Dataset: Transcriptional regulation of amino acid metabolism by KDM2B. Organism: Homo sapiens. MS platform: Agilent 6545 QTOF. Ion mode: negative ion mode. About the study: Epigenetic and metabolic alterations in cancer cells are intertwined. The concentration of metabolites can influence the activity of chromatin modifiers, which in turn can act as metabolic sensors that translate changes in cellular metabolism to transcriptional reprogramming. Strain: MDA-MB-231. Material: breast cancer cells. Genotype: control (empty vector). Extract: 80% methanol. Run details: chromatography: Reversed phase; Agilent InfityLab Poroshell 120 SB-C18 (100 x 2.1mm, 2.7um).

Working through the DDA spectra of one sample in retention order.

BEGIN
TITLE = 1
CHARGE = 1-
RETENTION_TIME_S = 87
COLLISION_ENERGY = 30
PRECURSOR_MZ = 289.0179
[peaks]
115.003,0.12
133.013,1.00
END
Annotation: Ion formula C8H10NaO10-; adduct and structure open. Another ion of the same compound would help confirm this. (p = 0.91).
Assigned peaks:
  m/z 115.003 C4H3O4-
  m/z 133.013 C4H5O5-

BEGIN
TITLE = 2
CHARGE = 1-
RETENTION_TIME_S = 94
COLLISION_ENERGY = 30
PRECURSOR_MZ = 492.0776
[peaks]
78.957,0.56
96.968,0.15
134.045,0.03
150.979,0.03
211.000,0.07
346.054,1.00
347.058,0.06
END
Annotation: Likely formula C15H20N5O12P ([M-H]-, ion C15H19N5O12P-). Class: Purine nucleotides. (p = 0.96).
Ranked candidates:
  Nc1ncnc2c1ncn2C1OC(COP(=O)(O)OC(=O)C(O)C(O)C(O)C=O)C(O)C1O as [M-H]- (in silico) (0.16)
  Nc1ncnc2c1ncn2C1OC(COP(=O)(O)OC2OC(C(=O)O)C(O)C2O)C(O)C1O as [M-H]- (in silico) (0.05)
  Adenylosuccinate, Nc1ncnc2c1ncn2C1OC(COP(=O)(O)OC(=O)CCC(=O)O)C(O)C1O as [M+HCOO]- (0.04)
  something else (0.75)
Assigned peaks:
  m/z 78.957 O3P-
  m/z 96.968 H2O4P-
  m/z 211.000 C5H8O7P-
  m/z 346.054 C12H15N2O8P-•

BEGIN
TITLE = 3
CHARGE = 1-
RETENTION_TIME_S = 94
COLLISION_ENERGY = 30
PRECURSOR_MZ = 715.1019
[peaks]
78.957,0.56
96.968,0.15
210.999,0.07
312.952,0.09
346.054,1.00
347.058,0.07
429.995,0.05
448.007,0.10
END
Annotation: Ion formula C20H26N10NaO14P2-; adduct and structure open. Another ion of the same compound would help confirm this. (p = 0.96).
Assigned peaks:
  m/z 78.957 O3P-
  m/z 96.968 H2O4P-

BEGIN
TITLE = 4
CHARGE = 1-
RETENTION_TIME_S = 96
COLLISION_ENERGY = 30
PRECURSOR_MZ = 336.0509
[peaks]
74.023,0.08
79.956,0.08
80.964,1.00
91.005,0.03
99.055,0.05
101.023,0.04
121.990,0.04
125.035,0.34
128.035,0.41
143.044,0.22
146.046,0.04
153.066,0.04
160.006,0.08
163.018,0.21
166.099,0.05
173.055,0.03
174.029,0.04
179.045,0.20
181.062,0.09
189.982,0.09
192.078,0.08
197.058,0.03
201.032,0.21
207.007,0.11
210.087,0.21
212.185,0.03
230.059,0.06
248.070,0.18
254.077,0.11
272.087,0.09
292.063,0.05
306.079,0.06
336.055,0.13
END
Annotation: Likely formula C10H15N3O8S ([M-H]-, ion C10H14N3O8S-). Class: Carboxylic acids and derivatives. (p = 0.94).
Ranked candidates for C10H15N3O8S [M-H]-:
  O=C(O)CNC(=O)C(CS(=O)(=O)O)NC(=O)C1CCC(=O)N1 (in silico) (0.09)
  NC(CCC(=O)NC(CS(=O)(=O)O)C(=O)NC=C=O)C(=O)O (in silico) (0.06)
  something else (0.85)
Assigned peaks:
  m/z 74.023 C2H4NO2-
  m/z 80.964 HO3S-
  m/z 99.055 C4H7N2O-
  m/z 125.035 C5H5N2O2-
  m/z 128.035 C5H6NO3-
  m/z 143.044 C5H7N2O3-
  m/z 160.006 C5H6NO3S-
  m/z 163.018 C4H7N2O3S-
  m/z 179.045 C8H7N2O3-
  m/z 201.032 C7H9N2O3S-
  m/z 210.087 C9H12N3O3-
  m/z 230.059 C8H12N3O3S-
  m/z 272.087 C10H14N3O6- (O2S lost)

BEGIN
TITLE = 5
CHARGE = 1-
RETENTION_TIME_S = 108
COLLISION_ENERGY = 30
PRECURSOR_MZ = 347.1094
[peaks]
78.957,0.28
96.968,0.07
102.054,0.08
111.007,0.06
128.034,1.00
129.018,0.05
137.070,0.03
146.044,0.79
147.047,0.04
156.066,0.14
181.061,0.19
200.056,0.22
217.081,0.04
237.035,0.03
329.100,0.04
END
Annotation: Ion formula C13H19N2O9-; adduct and structure open. (p = 0.98).
Assigned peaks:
  m/z 102.054 C4H8NO2-
  m/z 111.007 C5H3O3-
  m/z 128.034 C5H6NO3-
  m/z 129.018 C5H5O4-
  m/z 146.044 C5H8NO4-
  m/z 156.066 C7H10NO3-
  m/z 181.061 C8H9N2O3-

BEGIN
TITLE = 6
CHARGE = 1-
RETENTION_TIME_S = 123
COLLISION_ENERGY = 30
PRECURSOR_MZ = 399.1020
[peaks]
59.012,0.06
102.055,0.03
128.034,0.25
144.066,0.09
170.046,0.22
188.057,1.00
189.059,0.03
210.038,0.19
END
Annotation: Ion formula C14H20N2NaO10-; adduct and structure open. Class: Carboxylic acids and derivatives. Another ion of the same compound would help confirm this. (p = 0.95).
Assigned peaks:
  m/z 59.012 C2H3O2-
  m/z 128.034 C5H6NO3-
  m/z 144.066 C6H10NO3-
  m/z 188.057 C10H8N2O2-•

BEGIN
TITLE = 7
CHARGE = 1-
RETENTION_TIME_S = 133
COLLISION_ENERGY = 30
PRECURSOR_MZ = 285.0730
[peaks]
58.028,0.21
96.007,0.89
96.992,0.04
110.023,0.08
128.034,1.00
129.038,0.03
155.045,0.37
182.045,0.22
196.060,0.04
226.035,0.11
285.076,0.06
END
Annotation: Ion formula C11H13N2O7-; adduct and structure open. (p = 1.00).
Assigned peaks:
  m/z 96.007 C4H2NO2-
  m/z 96.992 C4HO3-
  m/z 110.023 C5H4NO2-
  m/z 128.034 C5H6NO3-
  m/z 155.045 C6H7N2O3-
  m/z 196.060 C9H10NO4- (C2H3NO3 lost)

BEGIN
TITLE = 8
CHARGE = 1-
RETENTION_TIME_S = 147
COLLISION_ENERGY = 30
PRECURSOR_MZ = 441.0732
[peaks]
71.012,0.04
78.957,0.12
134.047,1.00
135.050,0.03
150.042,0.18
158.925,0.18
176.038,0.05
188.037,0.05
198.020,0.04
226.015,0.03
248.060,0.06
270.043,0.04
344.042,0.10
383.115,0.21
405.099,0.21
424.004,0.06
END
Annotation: Ion formula C14H19ClN6NaO5S-; adduct and structure open. Another ion of the same compound would help confirm this. (p = 0.96).
Assigned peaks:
  m/z 71.012 C3H3O2-
  m/z 134.047 C5H4N5-
  m/z 344.042 C11H16ClN3NaO4S- (C3H3N3O lost)

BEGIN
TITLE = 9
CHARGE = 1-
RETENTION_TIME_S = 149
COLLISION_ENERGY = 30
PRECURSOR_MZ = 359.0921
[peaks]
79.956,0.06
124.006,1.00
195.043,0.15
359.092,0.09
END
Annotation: Likely formula C14H20N2O7S ([M-H]-, ion C14H19N2O7S-). Class: Carboxylic acids and derivatives. (p = 0.92).
Ranked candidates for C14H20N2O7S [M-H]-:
  CC(NC(Cc1ccc(O)cc1)C(=O)O)C(=O)NCCS(=O)(=O)O (in silico) (0.18)
  something else (0.82)
Assigned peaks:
  m/z 124.006 C2H6NO3S-
  m/z 359.092 C14H19N2O7S- (precursor)

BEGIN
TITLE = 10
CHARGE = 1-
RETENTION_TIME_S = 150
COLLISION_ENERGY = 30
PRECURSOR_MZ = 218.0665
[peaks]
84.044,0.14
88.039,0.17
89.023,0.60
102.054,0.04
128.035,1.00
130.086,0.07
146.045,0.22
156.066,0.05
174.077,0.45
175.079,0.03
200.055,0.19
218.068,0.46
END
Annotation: Ion formula C8H12NO6-; adduct and structure open. Class: Carboxylic acids and derivatives. (p = 0.98).
Assigned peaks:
  m/z 84.044 C4H6NO-
  m/z 88.039 C3H6NO2-
  m/z 128.035 C5H6NO3- (C3H6O3 lost)
  m/z 130.086 C6H12NO2- (C2O4 lost)
  m/z 146.045 C5H8NO4- (C3H4O2 lost)
  m/z 156.066 C7H10NO3- (CH2O3 lost)
  m/z 200.055 C8H10NO5- (H2O lost)

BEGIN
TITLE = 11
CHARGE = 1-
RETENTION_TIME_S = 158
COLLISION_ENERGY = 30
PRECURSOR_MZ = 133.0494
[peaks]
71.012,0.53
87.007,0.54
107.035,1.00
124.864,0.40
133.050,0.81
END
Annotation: Ion formula C5H9O4-; adduct and structure open. (p = 0.91).
Ranked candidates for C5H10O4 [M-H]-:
  2,5-Anhydro-xylitol, OCC1OCC(O)C1O (0.10)
  2,3-Dihydroxy-2-Methylbutanoic Acid, CC(O)C(C)(O)C(=O)O (0.10)
  something else (0.80)
Assigned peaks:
  m/z 71.012 C3H3O2- (C2H6O2 lost)
  m/z 87.007 C3H3O3- (C2H6O lost)
  m/z 107.035 C3H7O4- (C2H2 lost)
  m/z 133.050 C5H9O4- (precursor)

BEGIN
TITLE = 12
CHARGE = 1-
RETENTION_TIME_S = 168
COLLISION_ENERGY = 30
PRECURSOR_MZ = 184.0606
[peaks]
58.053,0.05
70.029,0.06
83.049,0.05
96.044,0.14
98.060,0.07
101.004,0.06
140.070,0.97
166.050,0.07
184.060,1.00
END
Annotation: Likely formula C8H11NO4 ([M-H]-, ion C8H10NO4-). (p = 0.98).
Assigned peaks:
  m/z 70.029 C3H4NO-
  m/z 83.049 C5H7O-
  m/z 96.044 C5H6NO- (C3H4O3 lost)
  m/z 98.060 C5H8NO- (C3H2O3 lost)
  m/z 140.070 C7H10NO2- (CO2 lost)
  m/z 166.050 C8H8NO3- (H2O lost)
  m/z 184.060 C8H10NO4- (precursor)

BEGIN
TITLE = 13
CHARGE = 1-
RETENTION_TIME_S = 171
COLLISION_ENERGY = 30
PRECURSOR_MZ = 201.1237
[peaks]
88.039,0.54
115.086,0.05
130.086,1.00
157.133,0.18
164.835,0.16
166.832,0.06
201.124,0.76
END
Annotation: Likely formula C9H18N2O3 ([M-H]-, ion C9H17N2O3-). Class: Carboxylic acids and derivatives. (p = 0.96).
Assigned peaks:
  m/z 88.039 C3H6NO2-
  m/z 115.086 C5H11N2O- (C4H6O2 lost)
  m/z 130.086 C6H12NO2- (C3H5NO lost)
  m/z 157.133 C8H17N2O- (CO2 lost)
  m/z 201.124 C9H17N2O3- (precursor)

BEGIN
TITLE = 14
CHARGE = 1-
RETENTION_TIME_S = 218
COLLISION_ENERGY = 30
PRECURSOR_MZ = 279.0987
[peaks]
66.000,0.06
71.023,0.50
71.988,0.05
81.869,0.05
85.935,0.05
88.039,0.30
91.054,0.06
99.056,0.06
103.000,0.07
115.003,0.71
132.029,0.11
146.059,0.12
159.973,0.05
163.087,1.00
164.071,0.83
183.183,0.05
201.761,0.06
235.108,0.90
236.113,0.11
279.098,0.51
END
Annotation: Ion formula C13H15N2O5-; adduct and structure open. (p = 1.00).
Assigned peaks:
  m/z 71.023 C2H3N2O-
  m/z 88.039 C3H6NO2-
  m/z 91.054 C7H7-
  m/z 99.056 C4H7N2O-
  m/z 115.003 C4H3O4-
  m/z 132.029 C4H6NO4-
  m/z 146.059 C9H8NO-
  m/z 163.087 C9H11N2O-
  m/z 164.071 C9H10NO2-
  m/z 279.098 C13H15N2O5- (precursor)

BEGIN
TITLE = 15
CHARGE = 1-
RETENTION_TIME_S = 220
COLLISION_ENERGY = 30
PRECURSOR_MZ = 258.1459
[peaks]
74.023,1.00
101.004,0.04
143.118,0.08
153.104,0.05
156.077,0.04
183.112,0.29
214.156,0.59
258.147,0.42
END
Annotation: Ion formula C11H20N3O4-; adduct and structure open. (p = 1.00).
Assigned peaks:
  m/z 74.023 C2H4NO2-
  m/z 143.118 C7H15N2O-
  m/z 183.112 C9H15N2O2- (C2H5NO2 lost)

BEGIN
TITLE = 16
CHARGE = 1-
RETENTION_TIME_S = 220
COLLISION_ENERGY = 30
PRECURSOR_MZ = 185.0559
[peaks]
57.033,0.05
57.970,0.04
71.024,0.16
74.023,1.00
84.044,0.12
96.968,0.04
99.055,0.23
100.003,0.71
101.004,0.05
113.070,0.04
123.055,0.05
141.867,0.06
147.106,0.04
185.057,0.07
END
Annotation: Ion formula C7H9N2O4-; adduct and structure open. May be an in-source fragment. (p = 0.97).
Assigned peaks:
  m/z 71.024 C2H3N2O-
  m/z 74.023 C2H4NO2-
  m/z 84.044 C4H6NO-
  m/z 99.055 C4H7N2O- (C3H2O3 lost)
  m/z 100.003 C3H2NO3- (C4H7NO lost)
  m/z 123.055 C6H7N2O- (CH2O3 lost)

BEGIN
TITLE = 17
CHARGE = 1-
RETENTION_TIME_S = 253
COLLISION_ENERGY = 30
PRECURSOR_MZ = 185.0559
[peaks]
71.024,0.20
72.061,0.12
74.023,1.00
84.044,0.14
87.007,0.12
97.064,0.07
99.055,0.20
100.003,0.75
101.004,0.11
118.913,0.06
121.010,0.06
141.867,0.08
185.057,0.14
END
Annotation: Likely formula C7H10N2O4 ([M-H]-, ion C7H9N2O4-). Class: Carboxylic acids and derivatives. (p = 0.96).
Assigned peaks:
  m/z 71.024 C2H3N2O-
  m/z 74.023 C2H4NO2-
  m/z 84.044 C4H6NO-
  m/z 87.007 C3H3O3- (C4H6N2O lost)
  m/z 97.064 C6H9O- (CN2O3 lost)
  m/z 99.055 C4H7N2O- (C3H2O3 lost)
  m/z 100.003 C3H2NO3- (C4H7NO lost)

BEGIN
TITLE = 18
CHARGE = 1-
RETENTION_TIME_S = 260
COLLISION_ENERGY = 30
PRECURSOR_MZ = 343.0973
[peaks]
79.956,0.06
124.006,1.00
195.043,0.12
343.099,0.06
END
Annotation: Likely formula C14H20N2O6S ([M-H]-, ion C14H19N2O6S-). Class: Carboxylic acids and derivatives. (p = 0.99).
Ranked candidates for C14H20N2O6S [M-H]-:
  CC(NC(Cc1ccccc1)C(=O)O)C(=O)NCCS(=O)(=O)O (in silico) (0.14)
  something else (0.86)
Assigned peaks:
  m/z 124.006 C2H6NO3S-
